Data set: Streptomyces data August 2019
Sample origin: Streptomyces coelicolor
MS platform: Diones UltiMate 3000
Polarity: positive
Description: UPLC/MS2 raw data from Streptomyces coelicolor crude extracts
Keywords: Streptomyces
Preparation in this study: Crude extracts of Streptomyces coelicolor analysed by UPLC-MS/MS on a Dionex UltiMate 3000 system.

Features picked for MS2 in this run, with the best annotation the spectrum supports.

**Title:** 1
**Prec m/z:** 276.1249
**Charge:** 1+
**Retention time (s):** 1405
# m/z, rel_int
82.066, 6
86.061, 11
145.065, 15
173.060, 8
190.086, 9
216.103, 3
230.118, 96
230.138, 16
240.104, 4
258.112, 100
Ion C15H18NO4+, likely [M+H]+ of C15H17NO4; structure open.

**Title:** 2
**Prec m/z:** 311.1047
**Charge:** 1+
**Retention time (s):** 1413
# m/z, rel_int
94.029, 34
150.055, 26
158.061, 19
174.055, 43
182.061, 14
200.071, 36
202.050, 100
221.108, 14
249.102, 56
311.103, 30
Fragments: 249.102 C16H13N2O+, 202.050 C11H8NO3+, 200.071 C12H10NO2+, 174.055 C10H8NO2+, 150.055 C8H8NO2+, 94.029 C5H4NO+. Ion C17H15N2O4+, likely [M+H]+ of C17H14N2O4; structure open.

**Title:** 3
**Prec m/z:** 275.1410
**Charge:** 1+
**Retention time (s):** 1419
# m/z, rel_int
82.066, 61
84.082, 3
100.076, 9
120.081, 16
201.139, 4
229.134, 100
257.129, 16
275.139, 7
Main product ions: 229.134 C14H17N2O+, 82.066 C5H8N+. Ion C15H19N2O3+, likely [M+H]+ of C15H18N2O3; structure open. Likely class: Carboxylic acids and derivatives.

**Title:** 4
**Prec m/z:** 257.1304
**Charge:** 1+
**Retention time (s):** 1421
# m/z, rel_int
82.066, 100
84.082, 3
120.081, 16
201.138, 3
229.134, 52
Fragments: 229.134 C14H17N2O+, 120.081 C8H10N+, 82.066 C5H8N+. Ion formula C15H17N2O2+; adduct and structure open. Likely class: Carboxylic acids and derivatives.

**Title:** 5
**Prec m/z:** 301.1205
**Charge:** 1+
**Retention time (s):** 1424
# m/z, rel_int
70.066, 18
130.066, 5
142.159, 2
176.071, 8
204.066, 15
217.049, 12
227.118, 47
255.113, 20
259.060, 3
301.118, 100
Main product ions: 255.113 C15H15N2O2+, 227.118 C14H15N2O+. Ion formula C16H17N2O4+; adduct and structure open.

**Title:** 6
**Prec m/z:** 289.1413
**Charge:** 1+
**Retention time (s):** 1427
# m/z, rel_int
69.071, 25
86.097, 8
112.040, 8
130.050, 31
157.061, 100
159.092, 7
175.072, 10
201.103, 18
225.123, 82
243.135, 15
Peaks explained: 225.123 C11H17N2O3+, 157.061 C6H9N2O3+, 130.050 C5H8NO3+, 69.071 C5H9+. Ion C12H21N2O6+, likely [M+H]+ of C12H20N2O6; structure open. Likely class: Carboxylic acids and derivatives.

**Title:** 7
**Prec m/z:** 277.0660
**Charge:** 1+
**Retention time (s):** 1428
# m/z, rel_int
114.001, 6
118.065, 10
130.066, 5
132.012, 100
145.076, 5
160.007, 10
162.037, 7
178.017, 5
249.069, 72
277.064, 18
Fragment formulas: 249.069 C12H13N2O2S+, 160.007 C5H6NO3S+, 132.012 C4H6NO2S+, 118.065 C8H8N+. Ion C13H13N2O3S+, likely [M+H]+ of C13H12N2O3S; structure open.
Ranked candidates for C13H12N2O3S [M+H]+: O=C(O)C1CSC(c2c[nH]c3ccccc23)C(=O)N1 (in silico): 9%; O=C(O)C1CSC(=O)C(c2c[nH]c3ccccc23)N1 (in silico): 4%; other: 87%

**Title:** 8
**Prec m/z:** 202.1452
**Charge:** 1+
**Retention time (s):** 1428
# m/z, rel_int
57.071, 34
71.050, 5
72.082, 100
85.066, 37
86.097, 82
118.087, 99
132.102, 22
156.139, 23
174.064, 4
Fragments: 118.087 C5H12NO2+, 86.097 C5H12N+, 85.066 C5H9O+, 72.082 C4H10N+. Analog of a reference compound (CCCC(NC(=O)CC)C(=O)O); mass difference +28.0313, +C2H4. Ion C10H20NO3+, neutral C10H19NO3. Treat the relationship as a lead only.

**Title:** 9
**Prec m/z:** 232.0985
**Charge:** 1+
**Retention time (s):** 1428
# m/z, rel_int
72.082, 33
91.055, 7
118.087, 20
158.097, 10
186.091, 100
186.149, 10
Fragment formulas: 186.091 C12H12NO+, 158.097 C11H12N+, 91.055 C7H7+. Ion formula C13H14NO3+; adduct and structure open.

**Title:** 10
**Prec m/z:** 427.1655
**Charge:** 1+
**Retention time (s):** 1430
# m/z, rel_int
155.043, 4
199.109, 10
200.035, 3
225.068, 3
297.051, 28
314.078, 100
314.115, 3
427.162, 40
Ion C16H28N4NaO6S+, likely [M+Na]+ of C16H28N4O6S; structure open. Likely class: Polypeptides. Another ion of the same compound would help confirm this.

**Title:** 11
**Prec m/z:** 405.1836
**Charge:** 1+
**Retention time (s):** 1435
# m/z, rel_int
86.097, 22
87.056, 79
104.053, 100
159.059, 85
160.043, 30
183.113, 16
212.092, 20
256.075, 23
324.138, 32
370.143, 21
Main product ions: 324.138 C15H22N3O3S+, 159.059 C6H11N2OS+, 104.053 C4H10NS+, 87.056 C3H7N2O+. Ion C16H29N4O6S+, likely [M+H]+ of C16H28N4O6S; structure open. Likely class: Polypeptides.
Ranked candidates for C16H28N4O6S [M+H]+: CSCCC(NC=O)C(=O)NC(CC(N)=O)C(=O)NC(CC(C)C)C(=O)O (in silico): 9%; CCC(C)C(NC(=O)C(CC(N)=O)NC(=O)C(CCSC)NC=O)C(=O)O (in silico): 3%; other: 88%

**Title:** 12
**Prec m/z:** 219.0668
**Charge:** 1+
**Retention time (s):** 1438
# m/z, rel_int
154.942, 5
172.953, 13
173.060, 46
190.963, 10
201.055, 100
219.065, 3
Fragments: 201.055 C12H9O3+, 173.060 C11H9O2+. Ion C12H11O4+, likely [M+H]+ of C12H10O4; structure open.
Ranked candidates for C12H10O4 [M+H]+: CC(=O)c1c(O)ccc2c(C)cc(=O)oc12: 21%; other: 79%

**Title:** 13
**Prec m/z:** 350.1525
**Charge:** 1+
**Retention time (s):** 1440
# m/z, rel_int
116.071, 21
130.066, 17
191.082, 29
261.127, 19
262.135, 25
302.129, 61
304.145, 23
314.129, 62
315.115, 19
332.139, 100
Assigned ions: 332.139 C20H18N3O2+, 314.129 C20H16N3O+, 302.129 C19H16N3O+, 191.082 C10H11N2O2+. Ion C20H20N3O3+, likely [M+H]+ of C20H19N3O3; structure open.

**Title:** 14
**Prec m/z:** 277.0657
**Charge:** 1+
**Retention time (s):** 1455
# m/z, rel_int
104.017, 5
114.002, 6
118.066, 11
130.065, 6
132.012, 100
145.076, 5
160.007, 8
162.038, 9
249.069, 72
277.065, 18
Main product ions: 249.069 C12H13N2O2S+, 132.012 C4H6NO2S+. Ion C13H13N2O3S+, likely [M+H]+ of C13H12N2O3S; structure open.
Ranked candidates for C13H12N2O3S [M+H]+: O=C(O)C1CSC(c2c[nH]c3ccccc23)C(=O)N1 (in silico): 9%; O=C(O)C1CSC(=O)C(c2c[nH]c3ccccc23)N1 (in silico): 4%; other: 87%

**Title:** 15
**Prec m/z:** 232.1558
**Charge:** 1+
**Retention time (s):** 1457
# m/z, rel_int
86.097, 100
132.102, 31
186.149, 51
Ion formula C11H22NO4+; adduct and structure open. Likely class: Carboxylic acids and derivatives.

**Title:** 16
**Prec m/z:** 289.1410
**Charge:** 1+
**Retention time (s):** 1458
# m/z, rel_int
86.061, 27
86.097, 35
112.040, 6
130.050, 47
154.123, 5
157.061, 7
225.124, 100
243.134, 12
Main product ions: 243.134 C11H19N2O4+, 225.124 C11H17N2O3+, 157.061 C6H9N2O3+, 130.050 C5H8NO3+, 86.097 C5H12N+, 86.061 C4H8NO+. Ion C12H21N2O6+, likely [M+H]+ of C12H20N2O6; structure open. Likely class: Carboxylic acids and derivatives.

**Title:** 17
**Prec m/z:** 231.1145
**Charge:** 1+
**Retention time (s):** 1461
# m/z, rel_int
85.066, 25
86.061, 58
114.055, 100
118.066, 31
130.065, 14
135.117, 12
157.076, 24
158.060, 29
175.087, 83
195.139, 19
Main product ions: 175.087 C10H11N2O+, 114.055 C5H8NO2+. Ion formula C13H15N2O2+; adduct and structure open.

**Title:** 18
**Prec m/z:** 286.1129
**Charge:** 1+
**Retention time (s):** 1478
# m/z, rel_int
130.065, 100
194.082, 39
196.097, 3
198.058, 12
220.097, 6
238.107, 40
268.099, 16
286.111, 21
Main product ions: 238.107 C12H16NO4+, 130.065 C9H8N+. Ion formula C13H20NO4S+; adduct and structure open.

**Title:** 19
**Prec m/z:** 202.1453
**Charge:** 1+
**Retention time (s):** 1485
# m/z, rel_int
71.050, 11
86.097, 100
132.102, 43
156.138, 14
Main product ions: 132.102 C6H14NO2+, 86.097 C5H12N+. Ion C10H20NO3+, likely [M+H]+ of C10H19NO3; structure open. Likely class: Carboxylic acids and derivatives.

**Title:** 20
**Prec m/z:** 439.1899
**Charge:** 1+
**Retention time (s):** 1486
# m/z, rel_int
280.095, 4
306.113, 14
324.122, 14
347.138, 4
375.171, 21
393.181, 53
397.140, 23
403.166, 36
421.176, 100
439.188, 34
Fragment formulas: 421.176 C24H25N2O5+, 403.166 C24H23N2O4+, 397.140 C21H21N2O6+, 393.181 C23H25N2O4+, 375.171 C23H23N2O3+, 306.113 C19H16NO3+. Tentative composition C24H27N2O6+.
